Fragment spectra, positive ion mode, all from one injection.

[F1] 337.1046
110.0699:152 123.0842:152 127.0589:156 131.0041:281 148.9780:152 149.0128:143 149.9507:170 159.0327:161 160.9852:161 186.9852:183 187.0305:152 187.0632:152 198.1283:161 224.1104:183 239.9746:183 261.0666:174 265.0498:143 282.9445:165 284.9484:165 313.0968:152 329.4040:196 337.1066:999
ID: Not annotated. RT 216 s.

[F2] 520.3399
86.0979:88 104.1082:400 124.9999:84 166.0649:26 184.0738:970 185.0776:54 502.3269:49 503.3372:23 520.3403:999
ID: Assigned ions: 184.0738 C5H15NO4P+, 104.1082 C5H14NO+, 86.0979 C5H12N+. Level 3: LPC 18:2 | C26H50NO7P | [M+H]+. RT 490 s.

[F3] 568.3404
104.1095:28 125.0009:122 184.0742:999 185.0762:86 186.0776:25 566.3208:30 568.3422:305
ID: Diagnostic: 184.0742 phosphocholine head group. LPC 22:6, C30H50NO7P, [M+H]+ (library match). RT 482 s.

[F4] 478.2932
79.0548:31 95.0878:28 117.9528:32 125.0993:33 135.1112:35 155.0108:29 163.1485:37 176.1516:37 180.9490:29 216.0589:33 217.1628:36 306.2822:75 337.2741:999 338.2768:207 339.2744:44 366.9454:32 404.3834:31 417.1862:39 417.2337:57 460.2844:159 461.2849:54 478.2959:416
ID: Peaks explained: 460.2844 C23H43NO6P+, 337.2741 C21H37O3+, 306.2822 C20H36NO+. [M+H]+ of LPE 18:2, C23H44NO7P (rule-based lipid annotation). RT 484 s.

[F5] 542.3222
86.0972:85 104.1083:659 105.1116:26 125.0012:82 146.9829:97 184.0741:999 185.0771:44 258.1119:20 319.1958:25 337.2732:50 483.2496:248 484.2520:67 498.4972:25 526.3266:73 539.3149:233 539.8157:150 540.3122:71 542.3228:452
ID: Assigned ions: 483.2496 C23H41NaO7P+, 146.9829 C2H5NaO4P+, 104.1083 C5H14NO+. Ion formula C26H50NNaO7P+; adduct and structure open. RT 488 s.

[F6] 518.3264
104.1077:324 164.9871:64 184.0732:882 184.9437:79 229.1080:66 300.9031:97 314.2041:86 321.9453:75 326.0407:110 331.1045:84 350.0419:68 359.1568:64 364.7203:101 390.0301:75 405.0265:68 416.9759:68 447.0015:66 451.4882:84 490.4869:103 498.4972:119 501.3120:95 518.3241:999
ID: Fragments are those of a lysophosphatidylcholine. Mass fits LPC 18:3, C26H48NO7P, as [M+H]+. RT 468 s.

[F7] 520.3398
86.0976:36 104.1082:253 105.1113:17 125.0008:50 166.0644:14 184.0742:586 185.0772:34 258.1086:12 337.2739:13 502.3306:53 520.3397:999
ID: Peaks explained: 502.3306 C26H49NO6P+, 184.0742 C5H15NO4P+, 125.0008 C2H6O4P+, 104.1082 C5H14NO+. Lipid: LPC 18:2 (C26H50NO7P, [M+H]+). RT 488 s.

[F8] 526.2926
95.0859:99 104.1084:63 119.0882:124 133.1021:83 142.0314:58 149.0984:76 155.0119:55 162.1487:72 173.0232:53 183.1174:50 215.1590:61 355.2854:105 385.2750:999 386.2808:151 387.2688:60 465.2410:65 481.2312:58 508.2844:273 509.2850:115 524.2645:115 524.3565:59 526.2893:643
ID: Peaks explained: 508.2844 C27H43NO6P+, 355.2854 C21H39O4+. Level 3: LPE 22:6 | C27H44NO7P | [M+H]+. RT 485 s.

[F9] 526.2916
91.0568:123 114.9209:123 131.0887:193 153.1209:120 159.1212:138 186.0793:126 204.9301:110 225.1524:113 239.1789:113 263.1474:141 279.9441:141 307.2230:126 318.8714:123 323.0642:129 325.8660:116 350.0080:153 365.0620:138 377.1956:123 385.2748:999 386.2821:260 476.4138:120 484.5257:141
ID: Fragment formulas: 386.2821 C21H41NO3P+, 239.1789 C11H28O3P+. [M+H]+ of LPE 22:6, C27H44NO7P (rule-based lipid annotation). RT 481 s.

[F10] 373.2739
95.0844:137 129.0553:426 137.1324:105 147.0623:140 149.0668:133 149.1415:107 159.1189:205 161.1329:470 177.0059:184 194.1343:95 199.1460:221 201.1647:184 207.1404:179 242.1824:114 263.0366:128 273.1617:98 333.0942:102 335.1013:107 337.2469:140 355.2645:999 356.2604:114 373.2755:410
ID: Fragment formulas: 355.2645 C24H35O2+, 161.1329 C12H17+, 129.0553 C6H9O3+. Ion formula C24H37O3+; adduct and structure open. RT 383 s.

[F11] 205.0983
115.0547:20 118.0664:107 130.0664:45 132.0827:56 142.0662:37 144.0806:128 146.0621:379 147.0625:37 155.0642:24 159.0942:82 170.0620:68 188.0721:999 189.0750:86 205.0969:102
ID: Fragments: 188.0721 C11H10NO2+, 170.0620 C11H8NO+, 130.0664 C9H8N+, 118.0664 C8H8N+. Neutral formula C11H12N2O2 ([M+H]+); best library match Tryptophan, SMILES NC(Cc1c[nH]c2ccccc12)C(=O)O. Ambiguous: O=C(O)CNCc1c[nH]c2ccccc12 fits too. RT 176 s.

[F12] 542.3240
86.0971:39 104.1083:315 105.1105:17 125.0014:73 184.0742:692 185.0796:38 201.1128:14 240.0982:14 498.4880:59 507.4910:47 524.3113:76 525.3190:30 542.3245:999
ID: Main product ions: 184.0742 C5H15NO4P+, 125.0014 C2H6O4P+, 104.1083 C5H14NO+. Level 3: LPC 20:5 | C28H48NO7P | [M+H]+. RT 467 s.

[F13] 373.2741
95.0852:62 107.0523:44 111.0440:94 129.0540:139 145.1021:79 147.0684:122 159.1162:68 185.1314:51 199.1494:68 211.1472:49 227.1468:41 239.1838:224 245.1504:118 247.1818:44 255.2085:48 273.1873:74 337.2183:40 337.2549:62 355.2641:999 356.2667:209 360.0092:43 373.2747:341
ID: Assigned ions: 355.2641 C24H35O2+, 273.1873 C18H25O2+, 145.1021 C11H13+, 111.0440 C6H7O2+. Ion formula C24H37O3+; adduct and structure open. Class: Steroids and steroid derivatives. RT 405 s.

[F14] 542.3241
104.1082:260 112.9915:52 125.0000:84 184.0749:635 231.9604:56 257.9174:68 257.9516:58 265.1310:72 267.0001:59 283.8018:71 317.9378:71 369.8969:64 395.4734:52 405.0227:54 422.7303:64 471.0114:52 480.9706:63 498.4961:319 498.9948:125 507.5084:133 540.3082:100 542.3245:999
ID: Fragments: 184.0749 C5H15NO4P+, 125.0000 C2H6O4P+, 104.1082 C5H14NO+. Fragments are those of a lysophosphatidylcholine. Mass fits LPC 20:5, C28H48NO7P, as [M+H]+. RT 469 s.

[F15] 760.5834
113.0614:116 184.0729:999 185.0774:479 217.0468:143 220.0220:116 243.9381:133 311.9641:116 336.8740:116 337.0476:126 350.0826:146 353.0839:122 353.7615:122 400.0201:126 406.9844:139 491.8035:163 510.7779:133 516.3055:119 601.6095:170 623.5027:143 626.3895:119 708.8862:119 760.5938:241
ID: Main product ions: 623.5027 C34H72O7P+, 220.0220 C3H11NO8P+, 113.0614 C6H9O2+. [M+H]+ of PC 34:1, C42H82NO8P (rule-based lipid annotation). RT 473 s.

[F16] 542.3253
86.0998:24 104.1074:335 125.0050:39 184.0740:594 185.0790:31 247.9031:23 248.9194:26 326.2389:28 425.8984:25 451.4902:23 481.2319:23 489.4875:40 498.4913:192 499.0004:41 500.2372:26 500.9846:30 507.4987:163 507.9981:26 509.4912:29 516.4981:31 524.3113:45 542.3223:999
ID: Assigned ions: 184.0740 C5H15NO4P+, 104.1074 C5H14NO+. lysophosphatidylcholine; LPC 20:5; C28H48NO7P; [M+H]+. RT 468 s.

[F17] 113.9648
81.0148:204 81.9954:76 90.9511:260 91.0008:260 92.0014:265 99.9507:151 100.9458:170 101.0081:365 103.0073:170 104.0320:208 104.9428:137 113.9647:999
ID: Unknown. RT 455 s.

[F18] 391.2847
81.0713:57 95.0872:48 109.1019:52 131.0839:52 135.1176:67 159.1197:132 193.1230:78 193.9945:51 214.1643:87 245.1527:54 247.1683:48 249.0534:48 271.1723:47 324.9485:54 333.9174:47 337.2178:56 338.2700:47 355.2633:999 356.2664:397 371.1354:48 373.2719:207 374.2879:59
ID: Fragment formulas: 355.2633 C24H35O2+, 193.1230 C12H17O2+. Ion formula C24H39O4+; adduct and structure open. Class: Steroids and steroid derivatives. RT 404 s.

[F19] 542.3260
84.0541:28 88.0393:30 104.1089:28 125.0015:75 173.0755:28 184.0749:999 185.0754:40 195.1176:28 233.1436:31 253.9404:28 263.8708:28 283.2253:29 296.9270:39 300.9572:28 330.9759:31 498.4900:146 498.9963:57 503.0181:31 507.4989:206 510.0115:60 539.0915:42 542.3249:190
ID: Assigned ions: 184.0749 C5H15NO4P+, 125.0015 C2H6O4P+. Level 3: LPC 20:5 | C28H48NO7P | [M+H]+. RT 459 s.

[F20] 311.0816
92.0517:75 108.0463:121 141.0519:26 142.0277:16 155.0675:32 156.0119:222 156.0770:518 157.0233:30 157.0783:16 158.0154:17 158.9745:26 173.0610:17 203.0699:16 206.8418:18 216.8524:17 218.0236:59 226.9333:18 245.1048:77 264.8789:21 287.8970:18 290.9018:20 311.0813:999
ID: C12H14N4O4S, [M+H]+: Sulfadimethoxine or an isomer (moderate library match). COc1cc(NS(=O)(=O)c2ccc(N)cc2)nc(OC)n1 Ambiguous: Sulfadoxine (COc1ncnc(NS(=O)(=O)c2ccc(N)cc2)c1OC) fits too. RT 301 s.

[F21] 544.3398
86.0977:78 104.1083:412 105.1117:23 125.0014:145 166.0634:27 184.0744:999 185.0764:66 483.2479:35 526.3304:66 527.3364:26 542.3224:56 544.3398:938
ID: Fragments: 184.0744 C5H15NO4P+, 125.0014 C2H6O4P+, 104.1083 C5H14NO+. lysophosphatidylcholine; LPC 20:4; C28H50NO7P; [M+H]+. RT 489 s.

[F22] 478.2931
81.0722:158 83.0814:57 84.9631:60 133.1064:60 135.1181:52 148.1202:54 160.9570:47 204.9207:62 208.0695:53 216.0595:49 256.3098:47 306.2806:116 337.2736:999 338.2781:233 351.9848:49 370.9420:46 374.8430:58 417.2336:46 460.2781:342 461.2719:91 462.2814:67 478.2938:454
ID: Fragments: 306.2806 C20H36NO+, 135.1181 C10H15+. [M+H]+ of LPE 18:2, C23H44NO7P (rule-based lipid annotation). RT 483 s.

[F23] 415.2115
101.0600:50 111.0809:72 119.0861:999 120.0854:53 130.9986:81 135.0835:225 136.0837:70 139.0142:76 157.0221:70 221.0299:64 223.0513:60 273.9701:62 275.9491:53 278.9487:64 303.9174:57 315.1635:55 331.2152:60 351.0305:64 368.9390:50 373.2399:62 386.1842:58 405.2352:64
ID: Fragment formulas: 130.9986 C4H3O5+, 119.0861 C9H11+, 111.0809 C7H11O+, 101.0600 C5H9O2+. Ion formula C24H31O6+; adduct and structure open. RT 431 s.

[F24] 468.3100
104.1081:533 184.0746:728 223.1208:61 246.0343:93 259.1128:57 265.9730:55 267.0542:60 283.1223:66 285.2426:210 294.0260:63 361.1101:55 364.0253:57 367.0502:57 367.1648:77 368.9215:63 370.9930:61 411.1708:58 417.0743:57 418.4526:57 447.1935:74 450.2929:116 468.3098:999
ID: Main product ions: 285.2426 C17H33O3+, 184.0746 C5H15NO4P+, 104.1081 C5H14NO+. [M+H]+ of LPC 14:0, C22H46NO7P (rule-based lipid annotation). RT 457 s.

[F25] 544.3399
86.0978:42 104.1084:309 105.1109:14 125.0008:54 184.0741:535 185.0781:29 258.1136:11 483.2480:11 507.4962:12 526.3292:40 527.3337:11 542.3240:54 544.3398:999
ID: Assigned ions: 184.0741 C5H15NO4P+, 125.0008 C2H6O4P+, 104.1084 C5H14NO+, 86.0978 C5H12N+. [M+H]+ of LPC 20:4, C28H50NO7P (rule-based lipid annotation). RT 490 s.

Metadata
Organism: Mus musculus
Acquired on: maXis 4G
Study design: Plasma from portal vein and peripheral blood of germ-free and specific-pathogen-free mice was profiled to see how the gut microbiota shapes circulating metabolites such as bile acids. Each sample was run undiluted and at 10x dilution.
This injection: material: portal vein blood plasma; dose: 10x dilution; extract: methanol; setting: specific-pathogen-free
Project: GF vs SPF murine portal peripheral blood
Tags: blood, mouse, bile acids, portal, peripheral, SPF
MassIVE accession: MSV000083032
